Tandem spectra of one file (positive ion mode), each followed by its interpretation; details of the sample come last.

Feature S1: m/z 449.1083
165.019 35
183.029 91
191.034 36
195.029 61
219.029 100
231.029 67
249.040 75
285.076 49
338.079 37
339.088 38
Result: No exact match. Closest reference: Hemiphloin, O=C1CC(c2ccc(O)cc2)Oc2cc(O)c(C3OC(CO)C(O)C(O)C3O)c(O)c21 ([M+H]+ 435.1286), shifted by +13.9793 (+O -H2). Likely C21H20O11, observed as [M+H]+. The formula is firmer than the structure. Observed at 11.9 min.
Assigned peaks: 165.019 = C8H5O4+; 183.029 = C8H7O5+; 191.034 = C10H7O4+; 195.029 = C9H7O5+; 219.029 = C11H7O5+; 231.029 = C12H7O5+; 249.040 = C12H9O6+; 285.076 = C16H13O5+; 339.088 = C19H15O6+

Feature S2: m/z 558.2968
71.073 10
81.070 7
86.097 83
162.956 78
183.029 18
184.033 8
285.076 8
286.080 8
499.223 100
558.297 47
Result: Ion formula C26H50KNO7P+; adduct and structure open. This ion alone may not settle the call. Estimated probability 0.93. Observed at 12.0 min.
Assigned peaks: 81.070 = C6H9+; 86.097 = C5H12N+; 162.956 = C2H5KO4P+; 499.223 = C23H41KO7P+ loss of C3H9N; 558.297 = C26H50KNO7P+ precursor

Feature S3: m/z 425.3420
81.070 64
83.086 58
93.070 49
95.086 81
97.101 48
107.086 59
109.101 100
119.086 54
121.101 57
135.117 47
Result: Ion formula C29H45O2+; adduct and structure open. Likely class: Steroids and steroid derivatives. Estimated probability 0.99. Observed at 12.1 min.
Assigned peaks: 81.070 = C6H9+; 83.086 = C6H11+; 93.070 = C7H9+; 95.086 = C7H11+; 97.101 = C7H13+; 107.086 = C8H11+; 109.101 = C8H13+; 119.086 = C9H11+; 121.101 = C9H13+; 135.117 = C10H15+

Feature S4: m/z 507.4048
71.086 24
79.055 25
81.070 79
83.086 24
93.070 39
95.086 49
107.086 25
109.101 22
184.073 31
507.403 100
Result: Formula only (level 4): ion C31H55O5+; adduct uncertain. Observed at 12.2 min.
Assigned peaks: 71.086 = C5H11+; 79.055 = C6H7+; 81.070 = C6H9+; 83.086 = C6H11+; 93.070 = C7H9+; 95.086 = C7H11+; 107.086 = C8H11+; 109.101 = C8H13+; 184.073 = C9H12O4+•; 507.403 = C31H55O5+ precursor

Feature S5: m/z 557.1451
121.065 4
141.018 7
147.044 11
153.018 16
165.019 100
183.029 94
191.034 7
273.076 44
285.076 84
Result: Ion formula C31H25O10+; adduct and structure open. Estimated probability 0.95. Observed at 12.4 min.
Assigned peaks: 121.065 = C8H9O+; 141.018 = C6H5O4+; 147.044 = C9H7O2+; 153.018 = C7H5O4+; 165.019 = C8H5O4+; 183.029 = C8H7O5+; 191.034 = C10H7O4+; 273.076 = C15H13O5+; 285.076 = C16H13O5+

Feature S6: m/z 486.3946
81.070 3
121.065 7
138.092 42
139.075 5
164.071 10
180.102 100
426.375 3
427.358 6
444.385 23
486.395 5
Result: Ion formula C31H52NO3+; adduct and structure open. Estimated probability 0.98. Observed at 12.5 min.
Assigned peaks: 121.065 = C8H9O+; 138.092 = C8H12NO+; 139.075 = C8H11O2+; 164.071 = C9H10NO2+; 180.102 = C10H14NO2+; 427.358 = C29H47O2+ loss of C2H5NO; 444.385 = C29H50NO2+ loss of C2H2O; 486.395 = C31H52NO3+ precursor

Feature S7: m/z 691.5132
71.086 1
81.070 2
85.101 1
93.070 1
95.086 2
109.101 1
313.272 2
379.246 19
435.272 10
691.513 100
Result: Likely formula C39H72O8 ([M+Na]+, ion C39H72NaO8+). Likely class: Fatty Acyls. Estimated probability 0.98. Observed at 12.6 min.
Candidates for C39H72O8 [M+Na]+, with the chance of each: CCCCCC(O)C=CC1C(O)CC(O)C1CCCCCCC(=O)OCC(O)COC(=O)CCCCCCCCCCCCC(C)C, p=0.07; CCCCCCCCCCCCCCCC(=O)OCC(O)COC(=O)CCCCCCC1C(O)CC(O)C1C=CC(O)CCCCC, p=0.04; not listed, p=0.89
Assigned peaks: 71.086 = C5H11+; 81.070 = C6H9+; 93.070 = C7H9+; 95.086 = C7H11+; 109.101 = C8H13+; 379.246 = C20H36NaO5+; 435.272 = C23H40NaO6+; 691.513 = C39H72NaO8+ precursor

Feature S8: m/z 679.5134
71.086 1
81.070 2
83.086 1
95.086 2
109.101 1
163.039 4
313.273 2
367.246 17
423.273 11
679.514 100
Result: Likely formula C38H72O8 ([M+Na]+, ion C38H72NaO8+). Estimated probability 0.94. Observed at 12.7 min.
Assigned peaks: 71.086 = C5H11+; 81.070 = C6H9+; 83.086 = C6H11+; 95.086 = C7H11+; 109.101 = C8H13+; 163.039 = C9H7O3+; 313.273 = C19H37O3+; 367.246 = C19H36NaO5+; 423.273 = C22H40NaO6+; 679.514 = C38H72NaO8+ precursor

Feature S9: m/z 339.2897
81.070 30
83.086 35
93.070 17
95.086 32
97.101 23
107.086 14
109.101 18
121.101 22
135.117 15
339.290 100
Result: Ion formula C21H39O3+; adduct and structure open. Likely class: Glycerolipids. Estimated probability 1.00. Observed at 12.8 min.
Assigned peaks: 81.070 = C6H9+; 83.086 = C6H11+; 93.070 = C7H9+; 95.086 = C7H11+; 97.101 = C7H13+; 107.086 = C8H11+; 109.101 = C8H13+; 121.101 = C9H13+; 135.117 = C10H15+; 339.290 = C21H39O3+ precursor

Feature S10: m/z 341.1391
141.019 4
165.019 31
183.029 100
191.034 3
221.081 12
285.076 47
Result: Level 3: C20H20O5 | [M+H]+ | 8-Prenylnaringenin or isomer | CC(C)=CCc1c(O)cc(O)c2c1OC(c1ccc(O)cc1)CC2=O. Compound class: Phenylpropanoids and polyketides / Flavonoids. Observed at 13.0 min.
Assigned peaks: 165.019 = C8H5O4+; 183.029 = C8H7O5+; 191.034 = C10H7O4+; 221.081 = C12H13O4+; 285.076 = C16H13O5+ loss of C4H8

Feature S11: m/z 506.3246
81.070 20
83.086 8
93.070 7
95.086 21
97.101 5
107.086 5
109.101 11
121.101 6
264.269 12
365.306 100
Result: lysophosphatidylethanolamine; LPE 20:2; C25H48NO7P; [M+H]+. Double-bond position and branching are not determined. Observed at 13.1 min.
Assigned peaks: 81.070 = C6H9+; 83.086 = C6H11+; 93.070 = C7H9+; 95.086 = C7H11+; 97.101 = C7H13+; 107.086 = C8H11+; 109.101 = C8H13+; 121.101 = C9H13+; 264.269 = C18H34N+; 365.306 = C23H41O3+

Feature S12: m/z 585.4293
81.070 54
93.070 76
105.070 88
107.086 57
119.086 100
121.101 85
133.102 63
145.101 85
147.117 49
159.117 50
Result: Level 3: C40H56O3 | [M+H]+ | Antheraxanthin or isomer | CC(C=CC=C(C)C=CC1=C(C)CC(O)CC1(C)C)=CC=CC=C(C)C=CC=C(C)C=CC12OC1(C)CC(O)CC2(C)C. Class: Lipids and lipid-like molecules > Prenol lipids. Observed at 13.1 min.
Assigned peaks: 93.070 = C7H9+; 105.070 = C8H9+; 107.086 = C8H11+; 119.086 = C9H11+; 121.101 = C9H13+; 133.102 = C10H13+; 145.101 = C11H13+; 147.117 = C11H15+; 159.117 = C12H15+

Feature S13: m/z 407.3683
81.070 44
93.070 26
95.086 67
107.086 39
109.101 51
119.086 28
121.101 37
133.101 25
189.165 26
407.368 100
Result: Ion formula C30H47+; adduct and structure open. Estimated probability 0.97. Observed at 13.3 min.
Assigned peaks: 81.070 = C6H9+; 93.070 = C7H9+; 95.086 = C7H11+; 107.086 = C8H11+; 109.101 = C8H13+; 119.086 = C9H11+; 121.101 = C9H13+; 133.101 = C10H13+; 189.165 = C14H21+; 407.368 = C30H47+ precursor

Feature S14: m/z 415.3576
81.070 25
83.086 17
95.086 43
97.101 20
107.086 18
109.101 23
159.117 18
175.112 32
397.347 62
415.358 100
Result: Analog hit: cholestan-6-oxo-3,5-diol (LMST01010126) | CC(C)CCCC(C)C1CCC2C3CC(=O)C4(O)CC(O)CCC4(C)C3CCC12C | [M+H-H2O]+ | delta +14.0157 | +CH2. That gives C28H47O2+. Suggests one more CH2 (methylated form or homolog). The scaffold is a hypothesis. Observed at 13.5 min.
Assigned peaks: 81.070 = C6H9+; 83.086 = C6H11+; 95.086 = C7H11+; 97.101 = C7H13+; 107.086 = C8H11+; 109.101 = C8H13+; 159.117 = C12H15+; 175.112 = C12H15O+; 397.347 = C28H45O+ loss of H2O; 415.358 = C28H47O2+ precursor

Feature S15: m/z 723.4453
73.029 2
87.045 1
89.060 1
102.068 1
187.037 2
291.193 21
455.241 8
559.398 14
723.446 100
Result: Likely formula C41H64O9 ([M+Na]+, ion C41H64NaO9+). Estimated probability 0.93. Observed at 13.7 min.
Assigned peaks: 73.029 = C3H5O2+; 187.037 = C9H8NaO3+; 291.193 = C16H28NaO3+; 455.241 = C25H36NaO6+; 723.446 = C41H64NaO9+ precursor

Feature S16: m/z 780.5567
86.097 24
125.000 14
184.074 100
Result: Fragments are those of a phosphatidylcholine. Mass fits PC 36:5, C44H78NO8P, as [M+H]+. Observed at 13.7 min.
Assigned peaks: 86.097 = C5H12N+; 125.000 = C2H6O4P+; 184.074 = C5H15NO4P+

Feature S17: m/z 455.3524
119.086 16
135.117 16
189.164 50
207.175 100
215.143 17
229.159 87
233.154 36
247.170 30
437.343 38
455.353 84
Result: Ion formula C30H47O3+; adduct and structure open. Likely class: Prenol lipids. Estimated probability 1.00. Observed at 13.7 min.
Assigned peaks: 119.086 = C9H11+; 135.117 = C10H15+; 189.164 = C14H21+; 207.175 = C14H23O+; 215.143 = C15H19O+; 229.159 = C16H21O+; 233.154 = C15H21O2+; 247.170 = C16H23O2+; 437.343 = C30H45O2+ loss of H2O; 455.353 = C30H47O3+ precursor

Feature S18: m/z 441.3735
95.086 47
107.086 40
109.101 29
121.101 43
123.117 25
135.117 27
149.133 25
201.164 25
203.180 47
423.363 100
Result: Ion formula C30H49O2+; adduct and structure open. Likely class: Prenol lipids. Estimated probability 1.00. Observed at 13.9 min.
Assigned peaks: 95.086 = C7H11+; 107.086 = C8H11+; 109.101 = C8H13+; 121.101 = C9H13+; 123.117 = C9H15+; 135.117 = C10H15+; 149.133 = C11H17+; 201.164 = C15H21+; 203.180 = C15H23+; 423.363 = C30H47O+ loss of H2O

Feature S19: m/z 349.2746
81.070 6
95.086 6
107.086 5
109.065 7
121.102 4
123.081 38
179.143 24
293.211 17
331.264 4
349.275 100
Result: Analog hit: FA 20:3 | [M+H]+ | delta +42.0106 | +C2H2O. Ion C22H37O3+, neutral C22H36O3. The scaffold is a hypothesis. Observed at 14.1 min.
Assigned peaks: 81.070 = C6H9+; 95.086 = C7H11+; 107.086 = C8H11+; 109.065 = C7H9O+; 121.102 = C9H13+; 123.081 = C8H11O+; 179.143 = C12H19O+; 293.211 = C18H29O3+ loss of C4H8; 331.264 = C22H35O2+ loss of H2O; 349.275 = C22H37O3+ precursor

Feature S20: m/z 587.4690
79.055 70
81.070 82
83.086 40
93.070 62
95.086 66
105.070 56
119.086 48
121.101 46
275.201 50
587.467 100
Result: Formula only (level 4): ion C37H63O5+; adduct uncertain. Observed at 14.4 min.
Assigned peaks: 79.055 = C6H7+; 81.070 = C6H9+; 83.086 = C6H11+; 93.070 = C7H9+; 95.086 = C7H11+; 105.070 = C8H9+; 119.086 = C9H11+; 121.101 = C9H13+; 275.201 = C18H27O2+; 587.467 = C37H63O5+ precursor

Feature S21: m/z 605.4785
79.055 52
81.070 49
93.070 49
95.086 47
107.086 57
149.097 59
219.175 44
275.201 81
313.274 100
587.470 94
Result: Ion formula C37H65O6+; adduct and structure open. Estimated probability 0.92. Observed at 14.4 min.
Assigned peaks: 79.055 = C6H7+; 81.070 = C6H9+; 93.070 = C7H9+; 95.086 = C7H11+; 107.086 = C8H11+; 149.097 = C10H13O+; 219.175 = C15H23O+; 275.201 = C18H27O2+; 313.274 = C19H37O3+; 587.470 = C37H63O5+ loss of H2O

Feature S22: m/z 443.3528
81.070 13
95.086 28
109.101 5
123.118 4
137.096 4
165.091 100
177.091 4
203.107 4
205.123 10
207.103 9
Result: Ion formula C29H47O3+; adduct and structure open. Likely class: Prenol lipids. Estimated probability 1.00. Observed at 14.4 min.
Assigned peaks: 81.070 = C6H9+; 95.086 = C7H11+; 109.101 = C8H13+; 123.118 = C9H15+; 165.091 = C10H13O2+; 203.107 = C13H15O2+; 205.123 = C13H17O2+; 207.103 = C12H15O3+

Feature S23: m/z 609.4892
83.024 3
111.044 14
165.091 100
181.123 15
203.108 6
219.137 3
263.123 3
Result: Ion formula C40H65O4+; adduct and structure open. Estimated probability 0.92. Observed at 15.3 min.
Assigned peaks: 111.044 = C6H7O2+; 165.091 = C10H13O2+; 181.123 = C11H17O2+; 203.108 = C13H15O2+

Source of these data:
Species named by the depositors: Solanum lycopersicum
Instrument: Q Exactive
Sample: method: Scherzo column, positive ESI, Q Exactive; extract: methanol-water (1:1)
Data set: Tomato Endophyte Positive Mode
